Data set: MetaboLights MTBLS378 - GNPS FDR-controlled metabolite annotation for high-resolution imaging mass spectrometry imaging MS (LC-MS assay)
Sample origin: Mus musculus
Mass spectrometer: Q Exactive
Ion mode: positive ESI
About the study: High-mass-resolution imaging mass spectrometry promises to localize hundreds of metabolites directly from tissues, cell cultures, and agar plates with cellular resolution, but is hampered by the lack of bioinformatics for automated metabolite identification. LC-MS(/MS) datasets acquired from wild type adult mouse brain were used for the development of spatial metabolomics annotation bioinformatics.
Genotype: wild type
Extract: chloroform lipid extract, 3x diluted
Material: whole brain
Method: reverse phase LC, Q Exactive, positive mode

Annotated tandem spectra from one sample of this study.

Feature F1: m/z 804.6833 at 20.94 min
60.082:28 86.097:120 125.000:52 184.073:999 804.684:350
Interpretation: Lipid: PC O-38:0 (C46H94NO7P, [M+H]+).
Assigned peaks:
- 804.684 precursor
- 125.000 C2H6O4P+
- 86.097 C5H12N+

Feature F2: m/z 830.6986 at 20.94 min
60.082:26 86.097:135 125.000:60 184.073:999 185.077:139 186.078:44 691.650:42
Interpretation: Level 3: PC O-40:1 | C48H96NO7P | [M+H]+. Sum composition; the individual chains are not resolved.
Assigned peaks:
- 125.000 C2H6O4P+
- 86.097 C5H12N+

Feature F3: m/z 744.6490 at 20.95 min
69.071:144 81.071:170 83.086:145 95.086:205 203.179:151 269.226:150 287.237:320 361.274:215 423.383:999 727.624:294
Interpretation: Lipid: DG 20:4_24:1 (C47H82O5, [M+NH4]+).
Assigned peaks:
- 727.624 C47H83O5+ (loss of NH3)
- 423.383 C27H51O3+
- 287.237 C20H31O+
- 269.226 C20H29+
- 203.179 C15H23+
- 95.086 C7H11+
- 83.086 C6H11+
- 81.071 C6H9+
- 69.071 C5H9+

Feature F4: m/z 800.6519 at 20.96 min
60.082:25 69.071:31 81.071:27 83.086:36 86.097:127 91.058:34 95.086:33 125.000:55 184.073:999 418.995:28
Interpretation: ether phosphatidylcholine; PC O-38:2; C46H90NO7P; [M+H]+.
Assigned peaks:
- 125.000 C2H6O4P+
- 86.097 C5H12N+

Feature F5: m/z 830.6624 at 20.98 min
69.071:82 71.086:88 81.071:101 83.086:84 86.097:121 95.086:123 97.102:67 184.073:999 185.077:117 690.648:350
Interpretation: Lipid: PC 39:1 (C47H92NO8P, [M+H]+).
Assigned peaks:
- 97.102 C7H13+
- 95.086 C7H11+
- 86.097 C5H12N+
- 83.086 C6H11+
- 81.071 C6H9+
- 71.086 C5H11+
- 69.071 C5H9+

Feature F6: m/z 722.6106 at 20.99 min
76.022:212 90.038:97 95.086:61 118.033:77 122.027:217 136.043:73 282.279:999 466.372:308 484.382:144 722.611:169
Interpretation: No confident match or formula.

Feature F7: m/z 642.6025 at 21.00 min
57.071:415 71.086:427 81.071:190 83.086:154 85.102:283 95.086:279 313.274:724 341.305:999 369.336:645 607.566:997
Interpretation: Lipid: DG 36:0 (C39H76O5, [M+NH4]+).
Assigned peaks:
- 607.566 C39H75O4+ (loss of H2O + NH3)
- 369.336 C23H45O3+
- 341.305 C21H41O3+
- 313.274 C19H37O3+
- 95.086 C7H11+
- 85.102 C6H13+
- 83.086 C6H11+
- 81.071 C6H9+
- 71.086 C5H11+
- 57.071 C4H9+

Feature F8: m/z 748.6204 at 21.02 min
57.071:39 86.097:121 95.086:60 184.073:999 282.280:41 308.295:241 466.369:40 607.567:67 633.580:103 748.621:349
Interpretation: ether phosphatidylcholine; PC O-34:0; C42H86NO7P; [M+H]+.
Assigned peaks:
- 748.621 precursor
- 607.567 C39H75O4+
- 308.295 C20H38NO+
- 282.280 C18H36NO+
- 95.086 C7H11+
- 86.097 C5H12N+
